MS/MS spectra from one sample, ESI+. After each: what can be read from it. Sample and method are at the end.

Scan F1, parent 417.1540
117.0700   5% = C9H9+,
123.0441   9% = C7H7O2+,
145.0647   10% = C10H9O+,
167.0703   100% = C9H11O3+,
173.0597   16% = C11H9O2+,
181.0495   20% = C9H9O4+,
233.0805   8% = C13H13O4+,
235.0962   4% = C13H15O4+,
387.1438   14% = C21H23O7+,
417.1543   24% = C22H25O8+ precursor
What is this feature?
Composition C22H25O8+; not identified further. Likely class: Furanoid lignans. Estimated probability 0.99. Energy setting: 27.5.
Chance of each structure for C22H26O9 [M+H-H2O]+: Ciwujiatone, COc1cc(C(=O)C2COC(c3cc(OC)c(O)c(OC)c3)C2CO)cc(OC)c1O (34%) | not listed (66%)

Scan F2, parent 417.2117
61.0293   28% = C2H5O2+,
67.0550   43% = C5H7+,
79.0549   36% = C6H7+,
85.0291   29% = C4H5O2+,
93.0704   28% = C7H9+,
97.0288   27% = C5H5O2+,
135.1169   54% = C10H15+,
167.0704   100% = C9H11O3+,
181.0496   36% = C9H9O4+,
255.1592   39% = C14H23O4+
Which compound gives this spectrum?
Composition C20H33O9+; not identified further. Estimated probability 0.96. Energy setting: 27.5.

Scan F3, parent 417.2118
61.0293   31% = C2H5O2+,
67.0550   43% = C5H7+,
79.0549   39% = C6H7+,
85.0290   27% = C4H5O2+,
93.0704   35% = C7H9+,
107.0858   24% = C8H11+,
135.1168   57% = C10H15+,
167.0704   100% = C9H11O3+,
181.0493   39% = C9H9O4+,
255.1592   38% = C14H23O4+
Best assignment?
Composition C20H33O9+; not identified further. Estimated probability 0.96. Energy setting: 27.5.

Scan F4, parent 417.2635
55.0551   83% = C4H7+,
67.0550   45% = C5H7+,
79.0549   54% = C6H7+,
81.0706   57% = C6H9+,
97.1017   85% = C7H13+,
107.0858   43% = C8H11+,
125.0962   75% = C8H13O+,
203.1276   36% = C10H19O4+,
215.1431   100% = C15H19O+,
367.2268   73% = C24H31O3+
What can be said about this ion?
Composition C25H37O5+; not identified further. Estimated probability 0.99. Energy setting: 27.5.

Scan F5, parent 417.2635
55.0551   90% = C4H7+,
67.0551   51% = C5H7+,
79.0549   66% = C6H7+,
81.0706   44% = C6H9+,
97.1017   67% = C7H13+,
125.0963   58% = C8H13O+,
189.1122   48% = C9H17O4+,
215.1431   50% = C15H19O+,
367.2266   38% = C24H31O3+,
399.2533   100% = C25H35O4+
What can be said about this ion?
Composition C25H37O5+; not identified further. Estimated probability 0.99. Energy setting: 27.5.

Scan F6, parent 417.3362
67.0551   2%,
79.0549   5% = C6H7+,
81.0705   14% = C6H9+,
95.0861   5% = C7H11+,
109.0651   10% = C7H9O+,
109.1019   3%,
137.0597   100% = C8H9O2+,
163.0753   5% = C10H11O2+,
177.0910   8% = C11H13O2+,
191.1065   5% = C12H15O2+
Identity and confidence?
Composition C27H45O3+; not identified further. Estimated probability 0.99. Energy setting: 27.5.

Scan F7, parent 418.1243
169.0762   53% = C11H9N2+,
195.0553   42% = C12H7N2O+,
225.0658   67% = C13H9N2O2+,
271.0711   49% = C14H11N2O4+,
285.0866   44% = C15H13N2O4+,
295.0712   53% = C16H11N2O4+,
313.0815   64% = C16H13N2O5+,
358.1031   70% = C17H16N3O6+,
400.1136   69% = C19H18N3O7+,
418.1238   100% = C19H20N3O8+ precursor
Identity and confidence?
C19H20N3O8+; most likely C19H19N3O8 as [M+H]+. No structure assigned. Likely class: Harmala alkaloids. Estimated probability 0.97. Energy setting: 27.5.

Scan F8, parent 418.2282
81.0341   5% = C5H5O+,
85.0291   14% = C4H5O2+,
89.0603   68% = C4H9O2+,
97.0289   5% = C5H5O2+,
107.0706   5% = C4H11O3+,
127.0391   5% = C6H7O3+,
133.0860   41% = C6H13O3+,
151.0969   6% = C6H15O4+,
177.1125   8% = C8H17O4+,
239.1489   100% = C10H23O6+
What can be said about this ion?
C16H36NO11+; most likely C16H32O11 as [M+NH4]+. No structure assigned. Likely class: Organooxygen compounds. Estimated probability 0.97. Energy setting: 27.5.
Chance of each structure for C16H32O11 [M+NH4]+: OCCOCCOCCOCCOCCOC1OC(CO)C(O)C(O)C1O (in silico) (20%) | not listed (80%)

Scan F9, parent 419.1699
55.0187   35% = C3H3O+,
105.0704   26% = C8H9+,
107.0496   25% = C7H7O+,
133.0652   26% = C9H9O+,
167.0706   100% = C9H11O3+,
177.0548   27% = C10H9O3+,
181.0495   74% = C9H9O4+,
191.0701   46% = C11H11O3+,
205.0857   25% = C12H13O3+,
209.0802   36%
What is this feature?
Composition C22H27O8+; not identified further. Estimated probability 1.00. Energy setting: 27.5.
Chance of each structure: syringaresinol, COc1cc(C2OCC3C(c4cc(OC)c(O)c(OC)c4)OCC23)cc(OC)c1O as [M+H]+ (13%) | COc1cc(C(O)C(CO)Oc2c(OC)cc(C=CCO)cc2OC)cc(OC)c1O as [M+H-H2O]+ (4%) | COc1cc(C2OC(c3cc(OC)c(O)c(OC)c3)C(CO)C2CO)cc(OC)c1O as [M+H-H2O]+ (4%) | not listed (79%)

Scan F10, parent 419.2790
67.0551   86% = C5H7+,
79.0549   80% = C6H7+,
81.0706   93% = C6H9+,
91.0549   100% = C7H7+,
93.0704   66% = C7H9+,
105.0704   74% = C8H9+,
117.0701   67% = C9H9+,
129.0700   69% = C10H9+,
131.0858   94% = C10H11+,
369.2432   75% = C24H33O3+
What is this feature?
Composition C25H39O5+; not identified further. Estimated probability 1.00. Energy setting: 27.5.

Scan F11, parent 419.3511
81.0705   12% = C6H9+,
121.0650   10% = C8H9O+,
136.0518   10% = C8H8O2+•,
137.0598   100% = C8H9O2+,
138.0629   14%,
163.0755   20% = C10H11O2+,
177.0910   65% = C11H13O2+,
178.0943   15%,
191.1068   23% = C12H15O2+,
419.3473   42%
Which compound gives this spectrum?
C27H47O3+; most likely C27H46O3 as [M+H]+. No structure assigned. Likely class: Prenol lipids. Estimated probability 0.93. Energy setting: 27.5.
Chance of each structure for C27H46O3 [M+H]+: Cc1cc(O)cc2c1OC(C)(CCCC(C)CCCC(C)CCCC(C)CO)CC2 (49%) | not listed (51%)

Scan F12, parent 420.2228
67.0550   11% = C5H7+,
79.0548   11% = C6H7+,
81.0341   6% = C5H5O+,
81.0705   100% = C6H9+,
85.0292   9% = C4H5O2+,
93.0703   9% = C7H9+,
95.0859   22% = C7H11+,
97.0289   10% = C5H5O2+,
127.0393   10% = C6H7O3+,
137.1324   15% = C10H17+
Annotation?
C19H34NO9+; most likely C19H30O9 as [M+NH4]+. No structure assigned. Estimated probability 0.93. Energy setting: 27.5.
Chance of each structure for C19H30O9 [M+NH4]+: C=CC(C)(CCC=C(C)C)OC1OC(COC(=O)CC(=O)O)C(O)C(O)C1O (44%) | CC(C)=CCCC(C)=CCOC1OC(COC(=O)CC(=O)O)C(O)C(O)C1O (33%) | not listed (23%)

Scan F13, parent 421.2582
67.0551   100% = C5H7+,
79.0549   63% = C6H7+,
81.0706   71% = C6H9+,
91.0549   97% = C7H7+,
93.0704   70% = C7H9+,
95.0497   60% = C6H7O+,
105.0703   87% = C8H9+,
329.2116   57% = C21H29O3+,
403.2478   60% = C24H35O5+,
421.2575   77% = C24H37O6+ precursor
What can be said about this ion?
Composition C24H37O6+; not identified further. Estimated probability 1.00. Energy setting: 27.5.

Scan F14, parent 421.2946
67.0550   35% = C5H7+,
69.0706   34% = C5H9+,
81.0706   41% = C6H9+,
93.0704   33% = C7H9+,
95.0861   32% = C7H11+,
107.0859   37% = C8H11+,
305.2471   87%,
319.2629   34% = C21H35O2+,
347.2581   100% = C22H35O3+,
421.2956   38% = C25H41O5+ precursor
Which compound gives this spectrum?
Composition C25H41O5+; not identified further. Estimated probability 0.98. Energy setting: 27.5.

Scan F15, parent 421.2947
67.0551   43% = C5H7+,
69.0707   29% = C5H9+,
81.0706   52% = C6H9+,
93.0704   43% = C7H9+,
95.0861   38% = C7H11+,
107.0859   33% = C8H11+,
135.0805   60% = C9H11O+,
305.2472   67% = C20H33O2+,
347.2582   100% = C22H35O3+,
421.2964   78% = C25H41O5+ precursor
Which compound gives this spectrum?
Composition C25H41O5+; not identified further. Estimated probability 0.98. Energy setting: 27.5.

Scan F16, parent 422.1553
85.0291   4% = C4H5O2+,
130.0652   25% = C9H8N+,
146.0602   4%,
157.0761   66% = C10H9N2+,
185.0714   5% = C11H9N2O+,
214.0974   12% = C12H12N3O+,
242.0924   100% = C13H12N3O2+,
255.1133   8% = C15H15N2O2+,
260.1030   14% = C13H14N3O3+,
301.1187   9% = C16H17N2O4+
Which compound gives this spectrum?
C19H24N3O8+; most likely C19H23N3O8 as [M+H]+. No structure assigned. Estimated probability 0.92. Energy setting: 27.5.

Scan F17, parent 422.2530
55.0551   17% = C4H7+,
71.0499   12% = C4H7O+,
94.0657   23% = C6H8N+,
134.0965   16% = C9H12N+,
136.1121   21% = C9H14N+,
192.1019   16% = C11H14NO2+,
232.1329   14% = C14H18NO2+,
386.2326   18% = C23H32NO4+,
404.2435   31% = C23H34NO5+,
422.2537   100% = C23H36NO6+ precursor
Which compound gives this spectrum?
Composition C23H36NO6+; not identified further. Estimated probability 0.91. Energy setting: 27.5.

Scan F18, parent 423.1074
123.0443   2%,
147.0441   3%,
217.0495   4% = C12H9O4+,
243.0651   9% = C14H11O4+,
259.0602   7% = C14H11O5+,
271.0599   100% = C15H11O5+,
272.0639   4%,
301.0706   2%,
423.1071   17% = C23H19O8+ precursor
Best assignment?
Composition C23H19O8+; not identified further. Estimated probability 0.98. Energy setting: 27.5.

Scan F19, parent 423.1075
119.0493   2%,
123.0443   4%,
147.0441   4% = C9H7O2+,
217.0496   5% = C12H9O4+,
243.0655   10% = C14H11O4+,
259.0604   9% = C14H11O5+,
271.0601   100% = C15H11O5+,
272.0642   4%,
301.0708   3%,
423.1074   23% = C23H19O8+ precursor
Annotation?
Composition C23H19O8+; not identified further. Estimated probability 0.98. Energy setting: 27.5.

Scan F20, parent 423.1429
58.9959   7% = C2H3S+,
69.0343   7% = C4H5O+,
69.0706   16% = C5H9+,
85.0290   9% = C4H5O2+,
101.0424   50% = C5H9S+,
172.0427   100% = C7H10NO2S+,
214.0533   9% = C9H12NO3S+,
261.0907   16% = C10H17N2O4S+,
377.1381   8% = C15H25N2O7S+,
423.1429   38% = C16H27N2O9S+ precursor
Identity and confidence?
C16H27N2O9S+; most likely C16H26N2O9S as [M+H]+. No structure assigned. Estimated probability 0.93. Energy setting: 27.5.

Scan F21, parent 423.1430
58.9959   9% = C2H3S+,
69.0707   19% = C5H9+,
85.0291   9% = C4H5O2+,
101.0424   47% = C5H9S+,
140.0706   9% = C7H10NO2+,
172.0427   100% = C7H10NO2S+,
214.0534   10% = C9H12NO3S+,
244.0639   9% = C10H14NO4S+,
261.0905   16% = C10H17N2O4S+,
423.1430   29% = C16H27N2O9S+ precursor
Identity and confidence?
C16H27N2O9S+; most likely C16H26N2O9S as [M+H]+. No structure assigned. Estimated probability 0.93. Energy setting: 27.5.

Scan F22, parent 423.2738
67.0551   99% = C5H7+,
79.0549   83% = C6H7+,
81.0706   100% = C6H9+,
91.0548   45% = C7H7+,
93.0704   95% = C7H9+,
95.0861   75% = C7H11+,
97.0289   76% = C5H5O2+,
105.0703   42% = C8H9+,
107.0860   47% = C8H11+,
121.1015   47% = C9H13+
Annotation?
Composition C24H39O6+; not identified further. Estimated probability 0.99. Energy setting: 27.5.

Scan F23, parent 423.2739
67.0551   98% = C5H7+,
79.0549   70% = C6H7+,
81.0342   50% = C5H5O+,
81.0705   100% = C6H9+,
91.0548   62% = C7H7+,
93.0704   96% = C7H9+,
95.0861   78% = C7H11+,
105.0703   58% = C8H9+,
107.0859   50% = C8H11+,
119.0859   47% = C9H11+
What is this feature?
Composition C24H39O6+; not identified further. Estimated probability 0.99. Energy setting: 27.5.

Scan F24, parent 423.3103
67.0551   10% = C5H7+,
81.0706   15% = C6H9+,
95.0861   12% = C7H11+,
107.0860   9% = C8H11+,
109.0652   22% = C7H9O+,
123.0807   38% = C8H11O+,
179.1431   100% = C12H19O+,
331.2632   45% = C22H35O2+,
349.2731   10%,
423.3105   99% = C25H43O5+ precursor
Best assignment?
C25H43O5+; most likely C25H42O5 as [M+H]+. No structure assigned. Estimated probability 0.83. Energy setting: 27.5.
Chance of each structure for C25H42O5 [M+H]+: CCCCCc1oc(C=CCCCCCCCCC(=O)OCC(O)CO)c(C)c1C (in silico) (16%) | not listed (84%)

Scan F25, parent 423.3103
67.0551   27% = C5H7+,
81.0706   25% = C6H9+,
93.0704   14% = C7H9+,
95.0861   16% = C7H11+,
109.0652   22% = C7H9O+,
109.1016   19% = C8H13+,
123.0807   34% = C8H11O+,
179.1431   100% = C12H19O+,
331.2632   50% = C22H35O2+,
423.3118   95% = C25H43O5+ precursor
Best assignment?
C25H43O5+; most likely C25H42O5 as [M+H]+. No structure assigned. Estimated probability 0.82. Energy setting: 27.5.
Chance of each structure for C25H42O5 [M+H]+: CCCCCc1oc(C=CCCCCCCCCC(=O)OCC(O)CO)c(C)c1C (in silico) (16%) | not listed (84%)

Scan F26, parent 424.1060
95.0497   19% = C6H7O+,
139.0390   100% = C7H7O3+,
151.0213   43% = C8H7OS+,
163.0391   28% = C9H7O3+,
167.0161   29% = C8H7O2S+,
169.0319   23% = C8H9O2S+,
197.0268   64% = C9H9O3S+,
269.0476   50% = C12H13O5S+,
286.0743   97% = C12H16NO5S+,
317.0477   31% = C16H13O5S+
Annotation?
C19H22NO8S+; most likely C19H21NO8S as [M+H]+. No structure assigned. Estimated probability 0.92. Energy setting: 27.5.

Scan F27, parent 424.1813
85.0290   16% = C4H5O2+,
97.0290   9% = C5H5O2+,
101.0424   16%,
163.0387   9% = C9H7O3+,
167.0704   100% = C9H11O3+,
172.0429   22%,
173.0460   14%,
177.0548   29% = C10H9O3+,
209.0809   31% = C11H13O4+,
227.0914   48% = C11H15O5+
Annotation?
C17H30NO11+; most likely C17H26O11 as [M+NH4]+. No structure assigned. Estimated probability 0.92. Energy setting: 27.5.
Chance of each structure for C17H26O11 [M+NH4]+: COc1cc(C(O)C(O)CO)cc(OC)c1OC1OC(CO)C(O)C(O)C1O (15%) | COc1cc(C(O)C(CO)OC2OC(CO)C(O)C(O)C2O)cc(OC)c1O (13%) | COc1cc(C(OC2OC(CO)C(O)C(O)C2O)C(O)CO)cc(OC)c1O (12%) | COc1cc(C(O)C(O)COC2OC(CO)C(O)C(O)C2O)cc(OC)c1O (3%) | not listed (57%)

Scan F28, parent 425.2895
67.0551   100% = C5H7+,
69.0343   33% = C4H5O+,
69.0707   36% = C5H9+,
79.0549   44% = C6H7+,
81.0342   52% = C5H5O+,
81.0705   100% = C6H9+,
91.0547   40% = C7H7+,
93.0704   51% = C7H9+,
95.0861   80% = C7H11+,
105.0703   37% = C8H9+
What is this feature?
Composition C24H41O6+; not identified further. Estimated probability 1.00. Energy setting: 27.5.

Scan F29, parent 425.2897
67.0551   89% = C5H7+,
69.0707   27% = C5H9+,
79.0549   30% = C6H7+,
81.0706   100% = C6H9+,
93.0704   32% = C7H9+,
95.0860   69% = C7H11+,
97.0289   67% = C5H5O2+,
99.0445   34% = C5H7O2+,
127.0392   41% = C6H7O3+,
263.2369   39% = C18H31O+
Identity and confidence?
Composition C24H41O6+; not identified further. Estimated probability 1.00. Energy setting: 27.5.

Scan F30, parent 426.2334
57.0344   7% = C3H5O+,
67.0551   68% = C5H7+,
81.0707   9% = C6H9+,
85.0291   8% = C4H5O2+,
107.0495   21% = C7H7O+,
108.0529   7%,
109.1016   67% = C8H13+,
155.1068   9% = C9H15O2+,
173.1172   30% = C9H17O3+,
229.1435   100% = C12H21O4+
Annotation?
C18H36NO10+; most likely C18H32O10 as [M+NH4]+. No structure assigned. Estimated probability 0.95. Energy setting: 27.5.

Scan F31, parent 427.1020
123.0443   60% = C7H7O2+,
139.0390   100% = C7H7O3+,
163.0390   25% = C9H7O3+,
191.0339   35% = C10H7O4+,
203.0339   23% = C11H7O4+,
247.0603   19% = C13H11O5+,
257.0444   29% = C14H9O5+,
275.0550   46% = C14H11O6+,
287.0550   63% = C15H11O6+,
409.0915   27% = C22H17O8+
Annotation?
Composition C22H19O9+; not identified further. Estimated probability 1.00. Energy setting: 27.5.

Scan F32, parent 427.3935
67.0550   29% = C5H7+,
69.0707   19% = C5H9+,
81.0706   61% = C6H9+,
95.0861   100% = C7H11+,
107.0859   23% = C8H11+,
109.1016   49% = C8H13+,
121.1015   24% = C9H13+,
123.1170   25% = C9H15+,
137.1326   43% = C10H17+,
427.3914   20% = C30H51O+ precursor
Best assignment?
C30H51O+; most likely C30H50O as [M+H]+. No structure assigned. Likely class: Prenol lipids. Estimated probability 0.94. Energy setting: 27.5.
Chance of each structure for C30H50O [M+H]+: Friedelin, CC1C(=O)CCC2C1(C)CCC1C2(C)CCC2(C)C3CC(C)(C)CCC3(C)CCC12C (48%) | Germanicol, CC1(C)C=C2C3CCC4C5(C)CCC(O)C(C)(C)C5CCC4(C)C3(C)CCC2(C)CC1 (8%) | CC1C(=O)CCC2C1(C)CCC1(C)C3(C)CCC4(C)CCC(C)(C)CC4C3CCC21C (5%) | CC1CC(C)(C)CC2C1CCC1(C)C3CCC4(C)C(C)C(=O)CCC4C3(C)CCC21C (3%) | not listed (36%)

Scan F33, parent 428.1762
69.0343   46% = C4H5O+,
81.0342   37% = C5H5O+,
85.0291   96% = C4H5O2+,
87.0084   47% = C3H3O3+,
103.0758   100% = C5H11O2+,
105.0186   46% = C3H5O4+,
109.0288   40% = C6H5O2+,
127.0392   84% = C6H7O3+,
163.0965   36% = C7H15O4+,
180.1022   40% = C10H14NO2+
Annotation?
Composition C16H30NO12+; not identified further. Estimated probability 0.98. Energy setting: 27.5.

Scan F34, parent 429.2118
79.0550   43% = C6H7+,
81.0342   100% = C5H5O+,
81.0705   36% = C6H9+,
85.0290   36% = C4H5O2+,
91.0539   37% = C7H7+,
95.0497   87% = C6H7O+,
97.0289   42% = C5H5O2+,
123.0443   54% = C7H7O2+,
193.1226   38% = C12H17O2+,
235.1328   66% = C14H19O3+
Annotation?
Composition C21H33O9+; not identified further. Estimated probability 0.96. Energy setting: 27.5.

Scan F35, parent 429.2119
61.0294   35% = C2H5O2+,
67.0550   37% = C5H7+,
79.0549   35% = C6H7+,
81.0342   97% = C5H5O+,
85.0290   44% = C4H5O2+,
95.0498   100% = C6H7O+,
97.0290   44% = C5H5O2+,
123.0443   60% = C7H7O2+,
193.1226   48% = C12H17O2+,
235.1329   77% = C14H19O3+
Which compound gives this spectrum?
Composition C21H33O9+; not identified further. Estimated probability 0.96. Energy setting: 27.5.

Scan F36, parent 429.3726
57.0708   16% = C4H9+,
71.0863   12% = C5H11+,
137.0962   13% = C9H13O+,
149.0963   16% = C10H13O+,
163.1119   22% = C11H15O+,
165.0911   100% = C10H13O2+,
177.0905   11% = C11H13O2+,
191.1066   11% = C12H15O2+,
205.1220   14% = C13H17O2+,
429.3716   30% = C29H49O2+ precursor
Identity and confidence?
Composition C29H49O2+; not identified further. Likely class: Prenol lipids. Estimated probability 0.98. Energy setting: 27.5.
Chance of each structure for C29H48O2 [M+H]+: Cc1c(C)c2c(c(C)c1O)CCC(C)(C=CCC(C)CCCC(C)CCCC(C)C)O2 (26%) | not listed (74%)

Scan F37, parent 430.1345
83.0498   52% = C5H7O+,
111.0444   58% = C6H7O2+,
123.0444   41% = C7H7O2+,
139.0391   39% = C7H7O3+,
146.0600   30% = C9H8NO+,
164.0707   100% = C9H10NO2+,
192.0657   46% = C10H10NO3+,
220.0607   47% = C11H10NO4+,
238.0710   41% = C11H12NO5+,
412.1248   37% = C18H22NO10+
Which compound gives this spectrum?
Composition C18H24NO11+; not identified further. Estimated probability 0.98. Energy setting: 27.5.

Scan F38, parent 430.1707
69.0343   38% = C4H5O+,
81.0342   42% = C5H5O+,
85.0291   100% = C4H5O2+,
87.0083   34% = C3H3O3+,
97.0289   38% = C5H5O2+,
105.0187   34% = C3H5O4+,
109.0288   38% = C6H5O2+,
127.0392   81% = C6H7O3+,
145.0496   32% = C6H9O4+,
159.0290   25% = C6H7O5+
Best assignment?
C19H28NO10+; most likely C19H24O10 as [M+NH4]+. No structure assigned. Estimated probability 0.95. Energy setting: 27.5.
Chance of each structure for C19H24O10 [M+NH4]+: C=CCc1ccc(OC2OC(COC(=O)CC(=O)O)C(O)C(O)C2O)c(OC)c1 (26%) | not listed (74%)

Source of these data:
Source given for the study: Artocarpus heterophyllus
Mass spectrometer: Q Exactive
Study: Reference metabolome of Artocarpus heterophyllus, several tissues, redundant spectra removed
